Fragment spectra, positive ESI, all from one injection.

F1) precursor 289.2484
64.9164 [6] / 69.9172 [6] / 81.0701 [7] C6H9+ / 90.9766 [54] / 95.0855 [9] C7H11+ (loss of C8H22N2O3) / 121.1013 [6] C9H13+ (loss of C6H20N2O3) / 127.0754 [9] C7H11O2+ (loss of C8H22N2O) / 133.9135 [6] / 173.1327 [7] / 180.1751 [14] C12H22N+ (loss of C3H11NO3) / 220.9347 [18] / 226.1800 [100] C13H24NO2+ (loss of C2H9NO) / 227.1835 [14] / 270.1050 [6]
-> Ion formula C15H33N2O3+; adduct and structure open. May be an in-source fragment. Elutes at 3.8 min.

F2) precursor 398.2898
70.0655 [9] / 71.0859 [9] C5H11+ / 81.0699 [7] C6H9+ / 91.8906 [8] / 101.0597 [6] C5H9O2+ / 129.0550 [8] C6H9O3+ / 145.1015 [8] C11H13+ / 253.1951 [36] C19H25+ (loss of C3H15NO5) / 254.1982 [6] / 309.2215 [8] C22H29O+ (loss of H11NO4) / 327.2318 [100] C22H31O2+ (loss of H9NO3) / 328.2350 [17] / 345.2426 [33] C22H33O3+ (loss of 2 H2O + NH3) / 346.2460 [11]
-> Ion C22H40NO5+, likely [M+NH4]+ of C22H36O5; structure open. Likely class: Steroids and steroid derivatives. Elutes at 3.9 min.
Candidates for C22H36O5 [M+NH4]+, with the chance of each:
- Bisnorcholic acid, CC(C(=O)O)C1CCC2C3C(O)CC4CC(O)CCC4(C)C3CC(O)C12C (18%)
- Dinoravicholic acid, CC(C(=O)O)C1C(O)CC2C3C(O)CC4CC(O)CCC4(C)C3CCC21C (5%)
- CC12CCC(O)CC1CC(O)C1C3CCC(CCCC(=O)O)C3C(O)CC12 (5%)
- Dinorhyocholic acid, CC(C(=O)O)C1CCC2C3C(O)C(O)C4CC(O)CCC4(C)C3CCC12C (3%)
- CC(C(=O)O)C1CCC2C3CCC4CC(O)(O)CCC4(C)C3CC(O)C12C (3%)
- none of these (66%)

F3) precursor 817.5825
81.0700 [7] C6H9+ / 135.1170 [7] C10H15+ / 147.1170 [6] C11H15+ / 159.1170 [17] C12H15+ / 161.1323 [7] C12H17+ / 173.1326 [5] C13H17+ / 193.1228 [6] C12H17O2+ / 199.1487 [5] C15H19+ / 213.1640 [5] C16H21+ / 337.2529 [14] C24H33O+ / 355.2630 [100] C24H35O2+ / 356.2664 [21] / 373.2737 [39] C24H37O3+ / 374.2774 [12]
-> Ion formula C48H81O10+; adduct and structure open. Likely class: Steroids and steroid derivatives. Elutes at 3.9 min.
Candidates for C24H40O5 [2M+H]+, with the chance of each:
- Muricholic acid, CC(CCC(=O)O)C1CCC2C3C(O)C(O)C4CC(O)CCC4(C)C3CCC12C (30%)
- none of these (70%)

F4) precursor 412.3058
118.0864 [12] / 159.1168 [8] C12H15+ / 171.1168 [5] C13H15+ / 173.1325 [4] C13H17+ / 213.1275 [6] C15H17O+ (loss of C8H25NO4) / 213.1638 [9] C16H21+ (loss of C7H21NO5) / 281.2267 [7] C21H29+ (loss of C2H13NO5) / 305.2262 [4] / 323.2371 [10] C23H31O+ (loss of H11NO4) / 324.2400 [5] / 341.2474 [100] C23H33O2+ (loss of H9NO3) / 342.2509 [26] / 359.2578 [27] C23H35O3+ (loss of 2 H2O + NH3) / 360.2613 [8]
-> Ion formula C23H42NO5+; adduct and structure open. Likely class: Steroids and steroid derivatives. Elutes at 4.0 min.

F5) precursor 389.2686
71.0858 [17] C5H11+ / 95.0855 [18] C7H11+ / 149.0234 [100] C8H5O3+ / 235.1480 [20] / 245.1534 [21] C16H21O2+ (loss of C8H16O2) / 253.1587 [17] / 271.1690 [23] C18H23O2+ (loss of C6H14O2) / 317.2262 [30] C24H29+ (loss of H8O4) / 335.2368 [71] C24H31O+ (loss of 3 H2O) / 336.2400 [23] / 353.2474 [85] C24H33O2+ (loss of 2 H2O) / 354.2506 [27] / 371.2581 [34] C24H35O3+ (loss of H2O) / 389.2679 [16] C24H37O4+ (precursor)
-> Ion formula C24H37O4+; adduct and structure open. Elutes at 4.0 min.

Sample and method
Organism or sample type: Mus musculus
Instrument: Q Exactive
Preparation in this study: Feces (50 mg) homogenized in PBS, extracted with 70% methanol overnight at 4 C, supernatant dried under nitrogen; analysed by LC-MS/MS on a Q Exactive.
Material: feces
Data set: Mono-Colonized GF Reporter Mice
Tags: Germ-free, Mouse
Accession: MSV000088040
